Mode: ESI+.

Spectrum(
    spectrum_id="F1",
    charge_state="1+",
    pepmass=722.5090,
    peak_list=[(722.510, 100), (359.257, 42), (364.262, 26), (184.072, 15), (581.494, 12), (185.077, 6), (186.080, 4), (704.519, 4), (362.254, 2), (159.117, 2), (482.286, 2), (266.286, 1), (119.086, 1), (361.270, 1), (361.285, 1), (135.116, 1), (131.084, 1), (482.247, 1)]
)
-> Ion formula C41H73NO7P+; adduct and structure open. Class: Glycerophospholipids. (p = 1.00). tR 6.3 min.

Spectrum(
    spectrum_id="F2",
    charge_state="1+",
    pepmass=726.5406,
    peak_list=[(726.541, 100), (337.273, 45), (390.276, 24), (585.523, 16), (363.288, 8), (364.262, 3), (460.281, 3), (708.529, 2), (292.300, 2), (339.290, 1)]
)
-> Main product ions: 585.523 C39H69O3+, 390.276 C20H41NO4P+, 337.273 C21H37O3+. Lipid PE O-36:4 (C41H76NO7P, [M+H]+); chains and positions are not fixed. (p = 0.99). tR 6.8 min.

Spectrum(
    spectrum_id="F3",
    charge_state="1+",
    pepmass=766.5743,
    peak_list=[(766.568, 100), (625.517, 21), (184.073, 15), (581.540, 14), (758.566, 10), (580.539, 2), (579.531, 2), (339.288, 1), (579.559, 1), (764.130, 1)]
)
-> Peaks explained: 339.288 C21H39O3+, 184.073 C5H15NO4P+. ether phosphatidylcholine; PC O-36:5; C44H80NO7P; [M+H]+. tR 6.3 min.

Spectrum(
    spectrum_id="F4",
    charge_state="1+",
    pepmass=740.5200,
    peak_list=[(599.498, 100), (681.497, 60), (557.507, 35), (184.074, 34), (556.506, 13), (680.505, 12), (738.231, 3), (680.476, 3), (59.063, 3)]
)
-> Fragments: 557.507 C34H70O3P+, 184.074 C5H15NO4P+. Ion formula C41H75NO8P+; adduct and structure open. Class: Glycerophospholipids. (p = 0.99). tR 6.1 min.

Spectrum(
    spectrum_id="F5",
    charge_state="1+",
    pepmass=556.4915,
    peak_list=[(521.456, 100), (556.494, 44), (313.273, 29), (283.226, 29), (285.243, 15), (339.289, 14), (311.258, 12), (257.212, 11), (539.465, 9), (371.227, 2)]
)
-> Fragment formulas: 521.456 C33H61O4+, 313.273 C19H37O3+, 285.243 C17H33O3+, 283.226 C17H31O3+. DG 30:1, C33H62O5, [M+NH4]+; diacylglycerol by its class-specific fragments. tR 6.9 min.

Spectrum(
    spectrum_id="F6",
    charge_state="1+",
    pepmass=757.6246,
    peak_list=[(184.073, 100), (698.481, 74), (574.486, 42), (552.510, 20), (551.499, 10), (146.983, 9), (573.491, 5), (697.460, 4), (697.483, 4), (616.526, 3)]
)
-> Lipid SM 38:2;O2 (C43H85N2O6P, [M+H]+); chains and positions are not fixed. (p = 0.97). tR 6.6 min.

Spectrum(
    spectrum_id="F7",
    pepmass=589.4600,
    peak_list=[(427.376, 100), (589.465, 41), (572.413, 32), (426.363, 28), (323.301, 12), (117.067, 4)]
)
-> Not annotated. tR 5.8 min.

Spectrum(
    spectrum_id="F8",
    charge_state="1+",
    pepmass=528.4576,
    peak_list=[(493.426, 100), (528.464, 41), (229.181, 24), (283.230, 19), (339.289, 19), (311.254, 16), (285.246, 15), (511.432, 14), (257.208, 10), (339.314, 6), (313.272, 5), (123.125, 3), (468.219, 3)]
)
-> Fragment formulas: 493.426 C31H57O4+, 339.289 C21H39O3+, 229.181 C13H25O3+. diacylglycerol; DG 10:0_18:1; C31H58O5; [M+NH4]+. tR 6.2 min.

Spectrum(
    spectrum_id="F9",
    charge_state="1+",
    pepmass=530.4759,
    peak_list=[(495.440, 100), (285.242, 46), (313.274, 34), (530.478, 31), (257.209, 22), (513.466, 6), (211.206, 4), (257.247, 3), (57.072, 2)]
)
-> Main product ions: 495.440 C31H59O4+, 313.274 C19H37O3+, 285.242 C17H33O3+, 211.206 C14H27O+. Fragments are those of a diacylglycerol. Mass fits DG 28:0, C31H60O5, as [M+NH4]+. tR 6.7 min.

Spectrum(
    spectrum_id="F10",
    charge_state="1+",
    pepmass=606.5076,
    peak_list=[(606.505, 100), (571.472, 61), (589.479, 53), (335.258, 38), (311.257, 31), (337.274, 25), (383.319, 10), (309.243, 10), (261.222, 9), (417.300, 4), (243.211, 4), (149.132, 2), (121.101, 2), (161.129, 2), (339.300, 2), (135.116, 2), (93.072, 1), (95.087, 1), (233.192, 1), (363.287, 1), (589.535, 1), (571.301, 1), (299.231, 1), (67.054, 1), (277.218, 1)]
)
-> Fragments: 589.479 C37H65O5+, 571.472 C37H63O4+, 335.258 C21H35O3+. Fragments are those of a diacylglycerol. Mass fits DG 34:4, C37H64O5, as [M+NH4]+. tR 6.7 min.

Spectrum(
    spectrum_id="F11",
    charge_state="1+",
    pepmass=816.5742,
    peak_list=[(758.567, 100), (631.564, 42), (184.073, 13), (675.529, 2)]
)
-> Fragment formulas: 758.567 C42H81NO8P+, 631.564 C41H75O4+. phosphatidylserine; PS 38:2; C44H82NO10P; [M+H]+. tR 6.4 min.

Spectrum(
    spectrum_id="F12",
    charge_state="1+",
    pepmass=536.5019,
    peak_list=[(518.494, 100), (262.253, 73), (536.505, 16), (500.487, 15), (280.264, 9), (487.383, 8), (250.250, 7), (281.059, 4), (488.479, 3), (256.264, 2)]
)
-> Main product ions: 518.494 C34H64NO2+, 280.264 C18H34NO+, 262.253 C18H32N+. Ion C34H66NO3+, likely [M+H]+ of C34H65NO3; structure open. Class: Sphingolipids. (p = 1.00). tR 6.3 min.

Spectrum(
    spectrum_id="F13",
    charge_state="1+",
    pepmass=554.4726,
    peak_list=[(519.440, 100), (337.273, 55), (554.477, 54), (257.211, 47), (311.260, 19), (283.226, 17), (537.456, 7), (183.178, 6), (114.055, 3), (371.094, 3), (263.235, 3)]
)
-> Main product ions: 519.440 C33H59O4+, 337.273 C21H37O3+, 311.260 C19H35O3+, 283.226 C17H31O3+, 257.211 C15H29O3+. Ion C33H64NO5+, likely [M+NH4]+ of C33H60O5; structure open. Class: Glycerolipids. (p = 0.99). tR 6.3 min.

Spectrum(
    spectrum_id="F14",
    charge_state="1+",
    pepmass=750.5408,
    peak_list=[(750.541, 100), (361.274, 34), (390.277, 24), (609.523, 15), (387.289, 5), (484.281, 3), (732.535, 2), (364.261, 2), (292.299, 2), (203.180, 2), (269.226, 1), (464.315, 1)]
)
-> Ion C43H77NO7P+, likely [M+H]+ of C43H76NO7P; structure open. Class: Glycerophospholipids. (p = 0.99). tR 6.8 min.

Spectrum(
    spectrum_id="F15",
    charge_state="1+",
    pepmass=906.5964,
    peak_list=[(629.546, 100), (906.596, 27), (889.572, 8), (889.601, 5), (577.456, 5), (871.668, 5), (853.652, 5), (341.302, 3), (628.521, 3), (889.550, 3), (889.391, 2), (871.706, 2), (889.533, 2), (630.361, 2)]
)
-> Ion C47H89NO13P+, likely [M+NH4]+ of C47H85O13P; structure open. Class: Glycerophospholipids. (p = 0.97). tR 6.1 min.

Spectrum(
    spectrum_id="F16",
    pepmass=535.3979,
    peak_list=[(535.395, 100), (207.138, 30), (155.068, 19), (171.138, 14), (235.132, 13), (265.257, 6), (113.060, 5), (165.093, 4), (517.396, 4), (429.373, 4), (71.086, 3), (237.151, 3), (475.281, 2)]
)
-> Unknown. tR 6.6 min.

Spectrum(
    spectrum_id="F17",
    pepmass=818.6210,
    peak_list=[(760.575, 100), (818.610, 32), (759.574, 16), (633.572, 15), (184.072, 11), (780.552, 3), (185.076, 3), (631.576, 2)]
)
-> Not annotated. tR 6.3 min.

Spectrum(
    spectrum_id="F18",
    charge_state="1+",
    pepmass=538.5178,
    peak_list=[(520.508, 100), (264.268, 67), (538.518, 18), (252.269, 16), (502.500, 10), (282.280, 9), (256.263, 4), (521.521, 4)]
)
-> Fragment formulas: 520.508 C34H66NO2+, 502.500 C34H64NO+, 264.268 C18H34N+, 252.269 C17H34N+. Lipid: Cer 18:1;O2/16:0 (C34H67NO3, [M+H]+). tR 6.7 min.

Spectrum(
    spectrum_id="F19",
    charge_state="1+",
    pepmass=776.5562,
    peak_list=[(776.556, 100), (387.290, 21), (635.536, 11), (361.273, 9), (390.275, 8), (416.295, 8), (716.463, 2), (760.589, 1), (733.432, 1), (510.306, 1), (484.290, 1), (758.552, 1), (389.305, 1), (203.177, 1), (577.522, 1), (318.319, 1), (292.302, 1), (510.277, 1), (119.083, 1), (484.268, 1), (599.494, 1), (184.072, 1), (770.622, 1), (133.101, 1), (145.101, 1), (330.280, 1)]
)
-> Assigned ions: 390.275 C20H41NO4P+, 387.290 C25H39O3+, 361.273 C23H37O3+. Ion C45H79NO7P+, likely [M+H]+ of C45H78NO7P; structure open. Class: Glycerophospholipids. (p = 0.96). tR 6.8 min.

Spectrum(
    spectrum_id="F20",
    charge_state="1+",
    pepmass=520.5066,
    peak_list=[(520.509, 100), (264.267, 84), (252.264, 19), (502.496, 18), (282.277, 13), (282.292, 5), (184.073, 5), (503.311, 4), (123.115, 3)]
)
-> Fragments: 502.496 C34H64NO+, 264.267 C18H34N+. Head-group and chain ions give ceramide: Cer 18:1;O2/16:0, C34H67NO3, [M+H-H2O]+. tR 6.8 min.

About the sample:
Sample origin: Homo sapiens
Sample: treatment: before acute exercise; material: subcutaneous adipose tissue; method: QTOF positive mode
Dataset: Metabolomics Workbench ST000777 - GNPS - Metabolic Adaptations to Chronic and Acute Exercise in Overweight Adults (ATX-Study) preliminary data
Tags: Metabolomics Workbench, ST000777, MS analysis
